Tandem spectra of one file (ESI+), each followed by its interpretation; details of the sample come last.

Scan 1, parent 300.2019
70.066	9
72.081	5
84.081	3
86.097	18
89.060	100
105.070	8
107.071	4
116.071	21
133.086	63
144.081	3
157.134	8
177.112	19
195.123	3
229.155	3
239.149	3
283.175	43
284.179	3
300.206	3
Composition C12H30NO7+; not identified further. Likely class: Organooxygen compounds. tR 88 s.
Peaks: 283.175 = C12H27O7+ (loss of NH3); 105.070 = C8H9+; 89.060 = C4H9O2+

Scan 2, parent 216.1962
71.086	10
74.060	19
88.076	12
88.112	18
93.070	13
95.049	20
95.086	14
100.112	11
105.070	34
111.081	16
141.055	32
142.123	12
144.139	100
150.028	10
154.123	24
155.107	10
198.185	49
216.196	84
Composition C12H26NO2+; not identified further. tR 133 s.
Peaks: 216.196 = C12H26NO2+ precursor; 198.185 = C12H24NO+ (loss of H2O); 154.123 = C9H16NO+ (loss of C3H10O); 144.139 = C8H18NO+ (loss of C4H8O); 142.123 = C8H16NO+ (loss of C4H10O); 111.081 = C7H11O+; 105.070 = C8H9+; 100.112 = C6H14N+; 95.086 = C7H11+; 95.049 = C6H7O+; 93.070 = C7H9+; 88.112 = C5H14N+; 88.076 = C4H10NO+; 74.060 = C3H8NO+; 71.086 = C5H11+

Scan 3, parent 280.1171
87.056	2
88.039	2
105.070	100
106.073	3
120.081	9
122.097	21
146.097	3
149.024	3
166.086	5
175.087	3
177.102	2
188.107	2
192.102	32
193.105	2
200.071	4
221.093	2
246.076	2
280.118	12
Ion C14H18NO5+, likely [M+H]+ of C14H17NO5; structure open. Likely class: Carboxylic acids and derivatives. tR 63 s.
Peaks: 280.118 = C14H18NO5+ precursor; 200.071 = C12H10NO2+ (loss of C2H8O3); 192.102 = C11H14NO2+ (loss of C3H4O3); 166.086 = C9H12NO2+; 122.097 = C8H12N+; 120.081 = C8H10N+; 105.070 = C8H9+

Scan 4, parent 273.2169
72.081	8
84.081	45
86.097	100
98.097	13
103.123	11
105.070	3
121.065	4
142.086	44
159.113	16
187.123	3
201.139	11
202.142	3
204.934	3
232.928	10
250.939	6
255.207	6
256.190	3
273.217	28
Ion C14H29N2O3+, likely [M+H]+ of C14H28N2O3; structure open. tR 80 s.
Peaks: 273.217 = C14H29N2O3+ precursor; 255.207 = C14H27N2O2+ (loss of H2O); 159.113 = C7H15N2O2+; 142.086 = C7H12NO2+; 103.123 = C5H15N2+; 98.097 = C6H12N+; 86.097 = C5H12N+; 84.081 = C5H10N+; 72.081 = C4H10N+

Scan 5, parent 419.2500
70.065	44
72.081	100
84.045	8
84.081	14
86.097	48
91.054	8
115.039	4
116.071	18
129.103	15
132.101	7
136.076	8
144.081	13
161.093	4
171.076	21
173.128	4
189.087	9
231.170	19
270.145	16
Ion C18H35N4O7+, likely [M+H]+ of C18H34N4O7; structure open. Likely class: Carboxylic acids and derivatives. tR 116 s.
Chance of each structure for C18H34N4O7 [M+H]+: CC(C)CC(NC(=O)C(NC(=O)C(NC(=O)C(N)CO)C(C)O)C(C)C)C(=O)O: 22%; CCC(C)C(NC(=O)C(NC(=O)C(NC(=O)C(N)CO)C(C)O)C(C)C)C(=O)O (in silico): 3%; not listed: 75%
Peaks: 270.145 = C12H20N3O4+; 231.170 = C11H23N2O3+; 189.087 = C7H13N2O4+; 173.128 = C8H17N2O2+; 171.076 = C7H11N2O3+; 161.093 = C6H13N2O3+; 144.081 = C10H10N+; 136.076 = C8H10NO+; 132.101 = C6H14NO2+; 129.103 = C6H13N2O+; 116.071 = C5H10NO2+; 91.054 = C7H7+; 86.097 = C5H12N+; 84.081 = C5H10N+; 84.045 = C4H6NO+; 72.081 = C4H10N+; 70.065 = C4H8N+

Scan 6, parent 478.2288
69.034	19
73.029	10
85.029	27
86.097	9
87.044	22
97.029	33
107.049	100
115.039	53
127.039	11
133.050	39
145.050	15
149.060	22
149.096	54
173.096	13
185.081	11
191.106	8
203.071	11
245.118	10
Composition C21H36NO11+; not identified further. Likely class: Fatty Acyls. tR 113 s.
Peaks: 245.118 = C15H17O3+; 203.071 = C12H11O3+; 191.106 = C12H15O2+; 185.081 = C9H13O4+; 173.096 = C12H13O+; 149.096 = C10H13O+; 149.060 = C9H9O2+; 145.050 = C6H9O4+; 133.050 = C5H9O4+; 127.039 = C6H7O3+; 115.039 = C5H7O3+; 107.049 = C7H7O+; 97.029 = C5H5O2+; 87.044 = C4H7O2+; 85.029 = C4H5O2+; 73.029 = C3H5O2+; 69.034 = C4H5O+

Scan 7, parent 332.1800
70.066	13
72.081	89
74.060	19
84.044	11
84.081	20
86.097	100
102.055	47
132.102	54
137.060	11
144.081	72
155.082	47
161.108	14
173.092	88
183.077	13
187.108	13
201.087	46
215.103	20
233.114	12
Ion C14H26N3O6+, likely [M+H]+ of C14H25N3O6; structure open. tR 76 s.
Peaks: 233.114 = C9H17N2O5+ (loss of C5H9NO); 215.103 = C9H15N2O4+; 201.087 = C8H13N2O4+; 187.108 = C8H15N2O3+; 183.077 = C8H11N2O3+; 173.092 = C7H13N2O3+; 161.108 = C10H13N2+; 155.082 = C7H11N2O2+; 144.081 = C10H10N+; 137.060 = C8H9O2+; 132.102 = C6H14NO2+; 102.055 = C4H8NO2+; 86.097 = C5H12N+; 84.081 = C5H10N+; 84.044 = C4H6NO+; 74.060 = C3H8NO+; 72.081 = C4H10N+; 70.066 = C4H8N+

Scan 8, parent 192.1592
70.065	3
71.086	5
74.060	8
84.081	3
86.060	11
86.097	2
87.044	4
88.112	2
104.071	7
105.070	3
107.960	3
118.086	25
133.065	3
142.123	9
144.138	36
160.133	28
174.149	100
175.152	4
Ion C9H22NO3+, likely [M+H]+ of C9H21NO3; structure open. tR 51 s.
Chance of each structure for C9H21NO3 [M+H]+: 2-(hydroxymethyl)-2-(3-methylbutylamino)propane-1,3-diol, CC(C)CCNC(CO)(CO)CO: 24%; 2-(hydroxymethyl)-2-(pentan-2-ylamino)propane-1,3-diol, CCCC(C)NC(CO)(CO)CO: 19%; 2-(hydroxymethyl)-2-(2-methylbutylamino)propane-1,3-diol, CCC(C)CNC(CO)(CO)CO: 9%; 4-(3-methylbutylamino)butane-1,2,3-triol, CC(C)CCNCC(O)C(O)CO: 3%; not listed: 45%
Peaks: 174.149 = C9H20NO2+ (loss of H2O); 160.133 = C8H18NO2+ (loss of CH4O); 144.138 = C8H18NO+ (loss of CH4O2); 142.123 = C8H16NO+ (loss of CH6O2); 118.086 = C5H12NO2+ (loss of C4H10O); 104.071 = C4H10NO2+ (loss of C5H12O); 86.060 = C4H8NO+; 74.060 = C3H8NO+; 71.086 = C5H11+

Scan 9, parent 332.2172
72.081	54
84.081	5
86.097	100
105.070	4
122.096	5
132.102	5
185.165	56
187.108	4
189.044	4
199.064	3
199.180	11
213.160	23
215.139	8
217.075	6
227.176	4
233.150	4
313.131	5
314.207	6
Ion C15H30N3O5+, likely [M+H]+ of C15H29N3O5; structure open. tR 53 s.
Chance of each structure for C15H29N3O5 [M+H]+: Leu-Val-Thr, CC(C)CC(N)C(=O)NC(C(=O)NC(C(=O)O)C(C)O)C(C)C: 9%; Ile-Val-Thr, CCC(C)C(N)C(=O)NC(C(=O)NC(C(=O)O)C(C)O)C(C)C: 3%; not listed: 88%
Peaks: 314.207 = C15H28N3O4+ (loss of H2O); 227.176 = C12H23N2O2+; 215.139 = C10H19N2O3+; 213.160 = C11H21N2O2+; 199.180 = C11H23N2O+; 185.165 = C10H21N2O+; 132.102 = C6H14NO2+; 122.096 = C8H12N+; 86.097 = C5H12N+; 84.081 = C5H10N+; 72.081 = C4H10N+

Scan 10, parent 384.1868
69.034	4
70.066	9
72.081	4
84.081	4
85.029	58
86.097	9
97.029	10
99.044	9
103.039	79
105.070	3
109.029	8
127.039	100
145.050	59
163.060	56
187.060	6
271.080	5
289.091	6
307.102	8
Ion C15H30NO10+, likely [M+NH4]+ of C15H26O10; structure open. Likely class: Saccharolipids. tR 106 s.
Chance of each structure for C15H26O10 [M+NH4]+: CC(C)OC1OC(COC(=O)CC(C)(O)CC(=O)O)C(O)C(O)C1O: 22%; CC(C)OC1OC(CO)C(OC(=O)CC(C)(O)CC(=O)O)C(O)C1O: 13%; not listed: 65%
Peaks: 307.102 = C12H19O9+ (loss of C3H11NO); 289.091 = C12H17O8+ (loss of C3H13NO2); 271.080 = C12H15O7+; 187.060 = C8H11O5+; 163.060 = C6H11O5+; 145.050 = C6H9O4+; 127.039 = C6H7O3+; 109.029 = C6H5O2+; 103.039 = C4H7O3+; 99.044 = C5H7O2+; 97.029 = C5H5O2+; 85.029 = C4H5O2+

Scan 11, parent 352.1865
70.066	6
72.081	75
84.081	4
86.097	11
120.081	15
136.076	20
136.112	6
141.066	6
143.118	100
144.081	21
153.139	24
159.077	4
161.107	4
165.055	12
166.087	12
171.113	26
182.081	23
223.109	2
Ion C17H26N3O5+, likely [M+H]+ of C17H25N3O5; structure open. Likely class: Polypeptides. tR 85 s.
Chance of each structure for C17H25N3O5 [M+H]+: Ala-Val-Tyr, CC(N)C(=O)NC(C(=O)NC(Cc1ccc(O)cc1)C(=O)O)C(C)C: 51%; Val-Ala-Tyr, CC(NC(=O)C(N)C(C)C)C(=O)NC(Cc1ccc(O)cc1)C(=O)O: 10%; Gly-Leu-Tyr, CC(C)CC(NC(=O)CN)C(=O)NC(Cc1ccc(O)cc1)C(=O)O: 8%; not listed: 31%
Peaks: 182.081 = C9H12NO3+; 171.113 = C8H15N2O2+; 166.087 = C9H12NO2+; 165.055 = C9H9O3+; 161.107 = C10H13N2+; 159.077 = C6H11N2O3+; 153.139 = C9H17N2+; 144.081 = C10H10N+; 143.118 = C7H15N2O+; 141.066 = C6H9N2O2+; 136.112 = C9H14N+; 136.076 = C8H10NO+; 120.081 = C8H10N+; 86.097 = C5H12N+; 84.081 = C5H10N+; 72.081 = C4H10N+; 70.066 = C4H8N+

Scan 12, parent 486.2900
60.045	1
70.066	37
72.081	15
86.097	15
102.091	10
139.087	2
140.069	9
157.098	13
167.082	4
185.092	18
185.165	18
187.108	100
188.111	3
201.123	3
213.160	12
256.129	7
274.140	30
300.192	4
Ion C22H40N5O7+, likely [M+H]+ of C22H39N5O7; structure open. Likely class: Polypeptides. tR 97 s.
Chance of each structure for C22H39N5O7 [M+H]+: CC(C)CC(NC(=O)C(N)C(C)C)C(=O)NC(CO)C(=O)N1CCCC1C(=O)NC(C)C(=O)O: 11%; CCC(C)C(NC(=O)C(N)C(C)C)C(=O)NC(CO)C(=O)N1CCCC1C(=O)NC(C)C(=O)O (in silico): 3%; not listed: 86%
Peaks: 300.192 = C14H26N3O4+; 274.140 = C11H20N3O5+; 256.129 = C11H18N3O4+; 213.160 = C11H21N2O2+; 187.108 = C8H15N2O3+; 185.165 = C10H21N2O+; 185.092 = C8H13N2O3+; 157.098 = C7H13N2O2+; 102.091 = C5H12NO+; 86.097 = C5H12N+; 72.081 = C4H10N+; 70.066 = C4H8N+

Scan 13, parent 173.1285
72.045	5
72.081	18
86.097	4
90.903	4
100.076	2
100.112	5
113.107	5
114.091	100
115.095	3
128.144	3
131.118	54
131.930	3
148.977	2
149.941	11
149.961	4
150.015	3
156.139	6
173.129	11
Ion C8H17N2O2+, likely [M+H]+ of C8H16N2O2; structure open. Likely class: Carboxylic acids and derivatives. tR 33 s.
Chance of each structure for C8H16N2O2 [M+H]+: N-(4-acetamidobutyl)acetamide, CC(=O)NCCCCNC(C)=O: 30%; not listed: 70%
Peaks: 173.129 = C8H17N2O2+ precursor; 131.118 = C6H15N2O+ (loss of C2H2O); 114.091 = C6H12NO+ (loss of C2H5NO); 113.107 = C6H13N2+ (loss of C2H4O2); 100.112 = C6H14N+ (loss of C2H3NO2); 72.081 = C4H10N+; 72.045 = C3H6NO+

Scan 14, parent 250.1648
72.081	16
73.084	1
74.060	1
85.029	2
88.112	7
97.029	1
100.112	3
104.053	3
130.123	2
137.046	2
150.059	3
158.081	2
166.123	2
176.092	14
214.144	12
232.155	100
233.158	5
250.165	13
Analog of *NC(C=O)C(O)C(O)C(O)CO with * = one 10:1 alkyl chain; mass difference -68.0626, -C5H8. So [M+H]+ of C11H23NO5. The formula is firmer than the structure. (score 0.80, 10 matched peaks). tR 35 s.
Peaks: 250.165 = C11H24NO5+ precursor; 232.155 = C11H22NO4+ (loss of H2O); 214.144 = C11H20NO3+ (loss of 2 H2O); 176.092 = C7H14NO4+ (loss of C4H10O); 166.123 = C10H16NO+ (loss of CH8O4); 130.123 = C7H16NO+; 100.112 = C6H14N+; 88.112 = C5H14N+; 85.029 = C4H5O2+; 74.060 = C3H8NO+

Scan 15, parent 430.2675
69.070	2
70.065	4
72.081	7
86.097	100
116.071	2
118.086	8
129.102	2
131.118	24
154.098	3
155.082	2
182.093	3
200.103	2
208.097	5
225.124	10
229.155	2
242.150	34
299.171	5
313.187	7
Ion C19H36N5O6+, likely [M+H]+ of C19H35N5O6; structure open. Likely class: Carboxylic acids and derivatives. tR 98 s.
Chance of each structure for C19H35N5O6 [M+H]+: CC(C)CC(N)C(=O)NC(CCC(N)=O)C(=O)NC(C)C(=O)NC(C(=O)O)C(C)C: 24%; CCC(C)C(N)C(=O)NC(CCC(N)=O)C(=O)NC(C)C(=O)NC(C(=O)O)C(C)C (in silico): 15%; not listed: 61%
Peaks: 313.187 = C14H25N4O4+; 299.171 = C13H23N4O4+; 242.150 = C11H20N3O3+; 225.124 = C11H17N2O3+; 208.097 = C11H14NO3+; 131.118 = C6H15N2O+; 118.086 = C5H12NO2+; 86.097 = C5H12N+; 72.081 = C4H10N+; 70.065 = C4H8N+

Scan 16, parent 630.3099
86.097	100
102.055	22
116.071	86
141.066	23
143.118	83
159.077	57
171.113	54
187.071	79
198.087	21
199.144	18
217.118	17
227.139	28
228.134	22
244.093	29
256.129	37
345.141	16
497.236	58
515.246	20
Ion C26H44N7O11+, likely [M+H]+ of C26H43N7O11; structure open. Likely class: Polypeptides. tR 105 s.
Peaks: 244.093 = C9H14N3O5+; 228.134 = C10H18N3O3+; 227.139 = C11H19N2O3+; 199.144 = C10H19N2O2+; 198.087 = C8H12N3O3+; 187.071 = C7H11N2O4+; 171.113 = C8H15N2O2+; 159.077 = C6H11N2O3+; 143.118 = C7H15N2O+; 141.066 = C6H9N2O2+; 116.071 = C5H10NO2+; 102.055 = C4H8NO2+; 86.097 = C5H12N+

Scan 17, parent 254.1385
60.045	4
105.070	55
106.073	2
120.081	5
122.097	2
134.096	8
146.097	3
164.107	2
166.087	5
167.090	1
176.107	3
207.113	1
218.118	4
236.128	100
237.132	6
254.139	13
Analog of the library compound (OCC(O)C(O)C(O)CNCCc1ccccc1); mass difference -2.0157, -H2. That gives C13H19NO4 ([M+H]+). Reads as two fewer hydrogens (one more ring or double bond). The formula is firmer than the structure. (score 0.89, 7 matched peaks). tR 50 s.
Peaks: 254.139 = C13H20NO4+ precursor; 236.128 = C13H18NO3+ (loss of H2O); 218.118 = C13H16NO2+ (loss of 2 H2O); 164.107 = C10H14NO+ (loss of C3H6O3); 146.097 = C10H12N+; 134.096 = C9H12N+; 122.097 = C8H12N+; 120.081 = C8H10N+; 105.070 = C8H9+

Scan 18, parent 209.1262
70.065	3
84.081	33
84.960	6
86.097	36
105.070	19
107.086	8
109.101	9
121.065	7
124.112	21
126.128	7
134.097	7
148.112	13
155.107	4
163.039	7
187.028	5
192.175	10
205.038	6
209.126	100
Composition C9H18N2NaO2+; not identified further. This ion alone may not settle the call. tR 56 s.
Peaks: 209.126 = C9H18N2NaO2+ precursor; 155.107 = C9H15O2+ (loss of H3N2Na); 134.097 = C9H12N+ (loss of H6NNaO2); 126.128 = C8H16N+ (loss of CH2NNaO2); 124.112 = C8H14N+ (loss of CH4NNaO2); 121.065 = C8H9O+ (loss of CH9N2NaO); 109.101 = C8H13+; 107.086 = C8H11+; 105.070 = C8H9+; 86.097 = C5H12N+; 84.081 = C5H10N+; 70.065 = C4H8N+

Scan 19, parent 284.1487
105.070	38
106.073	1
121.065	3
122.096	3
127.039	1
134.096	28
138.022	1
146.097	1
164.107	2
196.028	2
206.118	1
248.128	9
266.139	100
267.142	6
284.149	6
Level 3: related to the [M+H]+ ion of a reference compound, OCC(O)C(O)C(O)C(CO)NCCc1ccccc1, with -H2 (-2.0157 Da). Ion C14H22NO5+, neutral C14H21NO5. Suggests two fewer hydrogens (one more ring or double bond). The link is tentative. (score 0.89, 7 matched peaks). tR 37 s.
Peaks: 284.149 = C14H22NO5+ precursor; 266.139 = C14H20NO4+ (loss of H2O); 248.128 = C14H18NO3+ (loss of 2 H2O); 164.107 = C10H14NO+; 146.097 = C10H12N+; 134.096 = C9H12N+; 122.096 = C8H12N+; 105.070 = C8H9+

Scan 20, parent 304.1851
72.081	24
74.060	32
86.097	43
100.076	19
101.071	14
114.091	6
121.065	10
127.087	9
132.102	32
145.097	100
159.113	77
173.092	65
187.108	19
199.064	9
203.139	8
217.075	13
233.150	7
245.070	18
Ion C13H26N3O5+, likely [M+H]+ of C13H25N3O5; structure open. Likely class: Polypeptides. tR 57 s.
Chance of each structure for C13H25N3O5 [M+H]+: Thr-Ala-Ile, CCC(C)C(NC(=O)C(C)NC(=O)C(N)C(C)O)C(=O)O: 26%; Thr-Ala-Leu, CC(C)CC(NC(=O)C(C)NC(=O)C(N)C(C)O)C(=O)O: 9%; not listed: 65%
Peaks: 233.150 = C10H21N2O4+ (loss of C3H5NO); 203.139 = C9H19N2O3+; 187.108 = C8H15N2O3+; 173.092 = C7H13N2O3+; 159.113 = C7H15N2O2+; 145.097 = C6H13N2O2+; 132.102 = C6H14NO2+; 127.087 = C6H11N2O+; 121.065 = C8H9O+; 114.091 = C6H12NO+; 101.071 = C4H9N2O+; 100.076 = C5H10NO+; 86.097 = C5H12N+; 74.060 = C3H8NO+; 72.081 = C4H10N+

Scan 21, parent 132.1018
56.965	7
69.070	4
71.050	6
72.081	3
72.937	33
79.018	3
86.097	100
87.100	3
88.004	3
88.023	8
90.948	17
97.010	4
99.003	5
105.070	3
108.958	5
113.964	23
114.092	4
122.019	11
Composition C6H14NO2+; not identified further. Likely class: Carboxylic acids and derivatives. May be an in-source fragment. tR 43 s.
Peaks: 86.097 = C5H12N+ (loss of CH2O2); 71.050 = C4H7O+ (loss of C2H7NO)

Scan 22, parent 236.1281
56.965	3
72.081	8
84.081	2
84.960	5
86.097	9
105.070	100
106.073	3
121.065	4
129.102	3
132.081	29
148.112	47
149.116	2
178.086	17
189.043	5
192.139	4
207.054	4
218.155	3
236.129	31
Ion C13H18NO3+, likely [M+H]+ of C13H17NO3; structure open. tR 95 s.
Chance of each structure for C13H17NO3 [M+H]+: CC(=O)CC(NCCc1ccccc1)C(=O)O (in silico): 20%; not listed: 80%
Peaks: 236.129 = C13H18NO3+ precursor; 192.139 = C12H18NO+ (loss of CO2); 178.086 = C10H12NO2+ (loss of C3H6O); 148.112 = C10H14N+ (loss of C3H4O3); 132.081 = C9H10N+; 105.070 = C8H9+; 86.097 = C5H12N+; 72.081 = C4H10N+

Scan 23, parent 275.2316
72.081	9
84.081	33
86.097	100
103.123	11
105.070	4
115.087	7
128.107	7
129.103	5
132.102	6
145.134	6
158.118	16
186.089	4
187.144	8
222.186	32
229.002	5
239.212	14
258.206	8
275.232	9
Ion C14H31N2O3+, likely [M+H]+ of C14H30N2O3; structure open. tR 54 s.
Peaks: 275.232 = C14H31N2O3+ precursor; 258.206 = C14H28NO3+ (loss of NH3); 239.212 = C14H27N2O+ (loss of 2 H2O); 222.186 = C14H24NO+ (loss of 2 H2O + NH3); 187.144 = C9H19N2O2+ (loss of C5H12O); 158.118 = C8H16NO2+; 145.134 = C7H17N2O+; 132.102 = C6H14NO2+; 129.103 = C6H13N2O+; 128.107 = C7H14NO+; 115.087 = C5H11N2O+; 105.070 = C8H9+; 103.123 = C5H15N2+; 86.097 = C5H12N+; 84.081 = C5H10N+; 72.081 = C4H10N+

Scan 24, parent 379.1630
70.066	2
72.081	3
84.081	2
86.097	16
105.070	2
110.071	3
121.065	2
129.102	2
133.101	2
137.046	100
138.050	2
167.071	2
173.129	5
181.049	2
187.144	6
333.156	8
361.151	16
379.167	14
Ion C17H23N4O6+, likely [M+H]+ of C17H22N4O6; structure open. tR 146 s.
Peaks: 361.151 = C17H21N4O5+ (loss of H2O); 333.156 = C16H21N4O4+ (loss of CH2O2); 187.144 = C9H19N2O2+; 173.129 = C8H17N2O2+; 137.046 = C5H5N4O+; 86.097 = C5H12N+

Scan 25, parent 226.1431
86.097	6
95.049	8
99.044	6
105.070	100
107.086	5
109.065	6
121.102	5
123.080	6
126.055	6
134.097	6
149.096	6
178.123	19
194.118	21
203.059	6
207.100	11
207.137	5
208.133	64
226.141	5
Ion C12H20NO3+, likely [M+H]+ of C12H19NO3; structure open. Likely class: Benzene and substituted derivatives. tR 85 s.
Peaks: 226.141 = C12H20NO3+ precursor; 208.133 = C12H18NO2+ (loss of H2O); 194.118 = C11H16NO2+ (loss of CH4O); 178.123 = C11H16NO+ (loss of CH4O2); 149.096 = C10H13O+ (loss of C2H7NO2); 134.097 = C9H12N+ (loss of C3H8O3); 126.055 = C6H8NO2+; 123.080 = C8H11O+; 109.065 = C7H9O+; 107.086 = C8H11+; 105.070 = C8H9+; 99.044 = C5H7O2+; 95.049 = C6H7O+; 86.097 = C5H12N+

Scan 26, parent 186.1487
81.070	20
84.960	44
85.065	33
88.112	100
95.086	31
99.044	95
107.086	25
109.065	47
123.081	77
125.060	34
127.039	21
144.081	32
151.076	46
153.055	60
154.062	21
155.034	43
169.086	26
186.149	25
Composition C10H20NO2+; not identified further. tR 91 s.
Peaks: 186.149 = C10H20NO2+ precursor; 123.081 = C8H11O+ (loss of C2H9NO); 109.065 = C7H9O+ (loss of C3H11NO); 107.086 = C8H11+ (loss of C2H9NO2); 99.044 = C5H7O2+ (loss of C5H13N); 95.086 = C7H11+ (loss of C3H9NO2); 88.112 = C5H14N+ (loss of C5H6O2); 85.065 = C5H9O+; 81.070 = C6H9+

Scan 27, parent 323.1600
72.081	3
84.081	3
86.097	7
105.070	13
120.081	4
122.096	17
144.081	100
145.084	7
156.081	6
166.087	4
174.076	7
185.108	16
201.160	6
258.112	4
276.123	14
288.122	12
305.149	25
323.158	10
Ion C16H23N2O5+, likely [M+H]+ of C16H22N2O5; structure open. tR 77 s.
Chance of each structure for C16H22N2O5 [M+H]+: OCC1OC(O)C(NCCc2c[nH]c3ccccc23)C(O)C1O (in silico): 7%; NCCc1cn(C2OC(CO)C(O)C(O)C2O)c2ccccc12: 6%; OCC1OC(NCCc2c[nH]c3ccccc23)C(O)C(O)C1O (in silico): 3%; not listed: 84%
Peaks: 323.158 = C16H23N2O5+ precursor; 305.149 = C16H21N2O4+ (loss of H2O); 288.122 = C16H18NO4+ (loss of H2O + NH3); 276.123 = C15H18NO4+ (loss of CH5NO); 185.108 = C12H13N2+; 174.076 = C7H12NO4+; 156.081 = C11H10N+; 144.081 = C10H10N+; 122.096 = C8H12N+; 120.081 = C8H10N+; 105.070 = C8H9+; 86.097 = C5H12N+

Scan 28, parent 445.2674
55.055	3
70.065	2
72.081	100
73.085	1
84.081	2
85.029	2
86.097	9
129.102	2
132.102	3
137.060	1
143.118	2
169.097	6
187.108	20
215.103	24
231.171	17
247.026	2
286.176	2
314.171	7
Ion C20H37N4O7+, likely [M+H]+ of C20H36N4O7; structure open. tR 140 s.
Peaks: 314.171 = C14H24N3O5+; 231.171 = C11H23N2O3+; 215.103 = C9H15N2O4+; 187.108 = C8H15N2O3+; 169.097 = C8H13N2O2+; 86.097 = C5H12N+; 72.081 = C4H10N+

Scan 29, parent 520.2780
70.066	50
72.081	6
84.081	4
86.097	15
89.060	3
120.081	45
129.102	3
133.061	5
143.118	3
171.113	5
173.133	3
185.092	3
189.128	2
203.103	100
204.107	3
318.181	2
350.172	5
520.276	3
Ion C25H38N5O7+, likely [M+H]+ of C25H37N5O7; structure open. Likely class: Polypeptides. tR 145 s.
Chance of each structure for C25H37N5O7 [M+H]+: CC(N)C(=O)NC(C(=O)NC(Cc1ccccc1)C(=O)N1CCCC1C(=O)NC(CO)C(=O)O)C(C)C (in silico): 14%; not listed: 86%
Peaks: 520.276 = C25H38N5O7+ precursor; 350.172 = C17H24N3O5+; 203.103 = C8H15N2O4+; 171.113 = C8H15N2O2+; 133.061 = C4H9N2O3+; 120.081 = C8H10N+; 86.097 = C5H12N+; 72.081 = C4H10N+; 70.066 = C4H8N+

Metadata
Source: Homo sapiens
Instrument: Q Exactive
Sample metadata: clinical group: healthy; material: vagina; extract: ethanol-water (9:1); method: C18 positive ESI, Q Exactive
Project: Amerindians UrbanizationGradient
